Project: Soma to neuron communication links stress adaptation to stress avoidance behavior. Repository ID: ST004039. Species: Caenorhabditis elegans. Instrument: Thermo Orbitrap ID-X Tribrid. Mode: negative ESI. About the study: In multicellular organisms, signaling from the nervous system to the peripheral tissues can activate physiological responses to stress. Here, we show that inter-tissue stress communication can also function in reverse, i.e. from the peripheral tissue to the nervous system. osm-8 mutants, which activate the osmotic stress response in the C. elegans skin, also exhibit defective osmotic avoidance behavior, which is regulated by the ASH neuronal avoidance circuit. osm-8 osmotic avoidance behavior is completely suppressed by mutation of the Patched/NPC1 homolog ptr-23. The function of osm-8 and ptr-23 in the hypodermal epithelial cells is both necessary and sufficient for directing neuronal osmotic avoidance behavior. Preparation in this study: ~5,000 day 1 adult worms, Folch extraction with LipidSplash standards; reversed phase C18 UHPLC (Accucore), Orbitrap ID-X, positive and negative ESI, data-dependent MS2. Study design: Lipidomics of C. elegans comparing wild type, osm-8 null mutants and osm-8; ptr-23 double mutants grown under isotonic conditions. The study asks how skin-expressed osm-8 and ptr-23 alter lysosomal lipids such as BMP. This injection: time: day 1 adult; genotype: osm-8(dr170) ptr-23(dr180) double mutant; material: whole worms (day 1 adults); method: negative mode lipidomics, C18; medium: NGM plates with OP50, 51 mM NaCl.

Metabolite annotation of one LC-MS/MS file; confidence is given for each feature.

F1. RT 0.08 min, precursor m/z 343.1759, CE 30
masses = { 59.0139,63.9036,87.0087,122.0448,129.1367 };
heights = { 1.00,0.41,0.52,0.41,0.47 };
annotation = ["C2H3O2-","","C3H3O3-","",""]
-> The ion is C17H27O7-.

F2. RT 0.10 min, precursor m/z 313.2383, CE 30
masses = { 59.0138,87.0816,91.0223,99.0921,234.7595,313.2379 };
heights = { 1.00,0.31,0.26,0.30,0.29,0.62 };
annotation = ["C2H3O2-","C5H11O-","","","","C18H33O4- (precursor)"]
-> The ion is C18H33O4-.

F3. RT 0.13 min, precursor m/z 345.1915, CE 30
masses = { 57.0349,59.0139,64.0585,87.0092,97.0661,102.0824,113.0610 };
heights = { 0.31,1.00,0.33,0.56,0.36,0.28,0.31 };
annotation = ["C3H5O-","C2H3O2-","","C3H3O3-","C6H9O-","","C6H9O2-"]
-> The ion is C17H29O7-.

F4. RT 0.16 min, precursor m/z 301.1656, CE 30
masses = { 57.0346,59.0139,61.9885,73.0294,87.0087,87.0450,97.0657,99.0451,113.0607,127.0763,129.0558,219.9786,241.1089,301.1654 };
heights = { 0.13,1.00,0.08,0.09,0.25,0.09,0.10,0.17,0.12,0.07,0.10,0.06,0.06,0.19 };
annotation = ["C3H5O-","C2H3O2-","","C3H5O2-","C3H3O3-","C4H7O2-","C6H9O-","C5H7O2-","C6H9O2-","C7H11O2-","C6H9O3-","","C12H17O5- (loss of C3H8O)","C15H25O6- (precursor)"]
-> The ion is C15H25O6-.

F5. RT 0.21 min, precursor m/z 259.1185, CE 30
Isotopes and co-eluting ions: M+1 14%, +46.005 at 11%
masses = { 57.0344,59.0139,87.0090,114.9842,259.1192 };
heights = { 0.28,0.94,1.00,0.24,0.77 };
annotation = ["C3H5O-","C2H3O2-","C3H3O3-","","C12H19O6- (precursor)"]
-> The ion is C12H19O6-.

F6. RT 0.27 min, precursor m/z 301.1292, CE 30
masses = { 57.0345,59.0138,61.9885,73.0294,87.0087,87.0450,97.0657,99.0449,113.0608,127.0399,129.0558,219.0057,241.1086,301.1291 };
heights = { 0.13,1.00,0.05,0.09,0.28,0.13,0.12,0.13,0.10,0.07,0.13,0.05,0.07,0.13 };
annotation = ["C3H5O-","C2H3O2-","","C3H5O2-","C3H3O3-","C4H7O2-","C6H9O-","C5H7O2-","C6H9O2-","C6H7O3-","C6H9O3-","","C12H17O5- (loss of C2H4O2)","C14H21O7- (precursor)"]
-> The ion is C14H21O7-.

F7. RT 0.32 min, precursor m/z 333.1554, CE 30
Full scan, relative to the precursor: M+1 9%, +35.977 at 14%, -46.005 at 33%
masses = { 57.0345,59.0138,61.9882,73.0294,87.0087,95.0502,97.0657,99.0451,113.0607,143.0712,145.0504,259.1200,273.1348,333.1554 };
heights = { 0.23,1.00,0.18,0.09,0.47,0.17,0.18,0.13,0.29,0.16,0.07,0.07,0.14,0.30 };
annotation = ["C3H5O-","C2H3O2-","","C3H5O2-","C3H3O3-","C6H7O-","C6H9O-","C5H7O2-","C6H9O2-","C7H11O3-","C6H9O4-","","C13H21O6- (loss of C2H4O2)","C15H25O8- (precursor)"]
-> The ion is C15H25O8-.

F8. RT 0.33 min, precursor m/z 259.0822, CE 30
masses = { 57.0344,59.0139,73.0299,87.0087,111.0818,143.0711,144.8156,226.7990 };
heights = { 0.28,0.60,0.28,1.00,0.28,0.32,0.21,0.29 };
annotation = ["C3H5O-","C2H3O2-","C3H5O2-","C3H3O3-","C7H11O-","C7H11O3-","",""]
-> The ion is C11H15O7-.

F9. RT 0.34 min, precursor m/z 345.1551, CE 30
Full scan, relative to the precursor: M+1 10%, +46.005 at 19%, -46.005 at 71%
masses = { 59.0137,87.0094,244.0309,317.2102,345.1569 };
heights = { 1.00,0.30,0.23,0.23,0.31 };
annotation = ["C2H3O2-","C3H3O3-","","","C16H25O8- (precursor)"]
-> The ion is C16H25O8-.

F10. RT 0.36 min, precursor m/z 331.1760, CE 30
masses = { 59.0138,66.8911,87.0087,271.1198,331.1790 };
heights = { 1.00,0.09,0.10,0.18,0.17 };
annotation = ["C2H3O2-","","C3H3O3-","","C16H27O7- (precursor)"]
-> The ion is C16H27O7-.

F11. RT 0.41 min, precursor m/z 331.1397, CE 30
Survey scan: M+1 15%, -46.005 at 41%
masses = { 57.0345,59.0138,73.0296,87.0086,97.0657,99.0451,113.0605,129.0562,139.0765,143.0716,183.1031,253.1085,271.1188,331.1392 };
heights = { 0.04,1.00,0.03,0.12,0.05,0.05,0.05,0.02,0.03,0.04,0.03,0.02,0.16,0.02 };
annotation = ["","C2H3O2-","","C3H3O3-","C6H9O-","C5H7O2-","C6H9O2-","","","","","","C13H19O6- (loss of C2H4O2)","C15H23O8- (precursor)"]
-> The ion is C15H23O8-.

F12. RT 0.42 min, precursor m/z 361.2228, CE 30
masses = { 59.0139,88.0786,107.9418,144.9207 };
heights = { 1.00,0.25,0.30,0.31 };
annotation = ["C2H3O2-","","",""]
-> The ion is C18H33O7-.

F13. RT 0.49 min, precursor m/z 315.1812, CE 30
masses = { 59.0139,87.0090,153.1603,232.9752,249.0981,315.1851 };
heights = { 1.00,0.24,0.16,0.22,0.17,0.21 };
annotation = ["C2H3O2-","C3H3O3-","","","",""]
-> The ion is C16H27O6-.

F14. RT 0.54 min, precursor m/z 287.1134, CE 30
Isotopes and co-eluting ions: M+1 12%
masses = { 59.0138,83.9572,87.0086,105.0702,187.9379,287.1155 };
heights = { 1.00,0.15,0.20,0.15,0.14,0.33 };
annotation = ["C2H3O2-","","C3H3O3-","C8H9-","","C13H19O7- (precursor)"]
-> The ion is C13H19O7-.

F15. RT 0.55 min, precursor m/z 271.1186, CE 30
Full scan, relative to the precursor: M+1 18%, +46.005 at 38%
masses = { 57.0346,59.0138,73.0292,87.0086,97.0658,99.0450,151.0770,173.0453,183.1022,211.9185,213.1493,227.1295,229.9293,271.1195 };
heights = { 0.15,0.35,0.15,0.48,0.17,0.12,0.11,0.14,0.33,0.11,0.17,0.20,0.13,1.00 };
annotation = ["C3H5O-","C2H3O2-","C3H5O2-","C3H3O3-","C6H9O-","C5H7O2-","C9H11O2-","C7H9O5- (loss of C6H10O)","C10H15O3- (loss of C3H4O3)","","","C12H19O4- (loss of CO2)","","C13H19O6- (precursor)"]
-> The ion is C13H19O6-.

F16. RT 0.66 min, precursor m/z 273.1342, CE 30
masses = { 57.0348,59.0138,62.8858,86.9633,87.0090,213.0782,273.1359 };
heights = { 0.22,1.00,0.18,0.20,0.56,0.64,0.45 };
annotation = ["C3H5O-","C2H3O2-","","","C3H3O3-","","C13H21O6- (precursor)"]
-> The ion is C13H21O6-.

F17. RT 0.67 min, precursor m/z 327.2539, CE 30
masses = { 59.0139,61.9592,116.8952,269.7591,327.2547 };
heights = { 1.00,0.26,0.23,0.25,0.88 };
annotation = ["C2H3O2-","","","","C19H35O4- (precursor)"]
-> The ion is C19H35O4-.

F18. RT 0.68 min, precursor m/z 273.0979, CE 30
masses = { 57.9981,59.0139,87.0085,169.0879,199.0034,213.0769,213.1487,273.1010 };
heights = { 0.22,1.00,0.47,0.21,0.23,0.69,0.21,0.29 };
annotation = ["","C2H3O2-","C3H3O3-","C9H13O3-","","C10H13O5- (loss of C2H4O2)","","C12H17O7- (precursor)"]
-> The ion is C12H17O7-.

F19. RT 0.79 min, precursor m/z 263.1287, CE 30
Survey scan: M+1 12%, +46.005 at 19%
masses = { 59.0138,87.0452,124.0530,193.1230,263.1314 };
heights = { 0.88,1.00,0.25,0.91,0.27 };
annotation = ["C2H3O2-","C4H7O2-","C7H8O2-•","C12H17O2- (loss of C3H2O2)","C15H19O4- (precursor)"]
-> The ion is C15H19O4-.

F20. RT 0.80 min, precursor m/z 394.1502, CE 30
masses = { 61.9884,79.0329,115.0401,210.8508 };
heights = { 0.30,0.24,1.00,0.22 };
annotation = ["","","C5H7O3-",""]
-> The ion is C19H24NO8-.
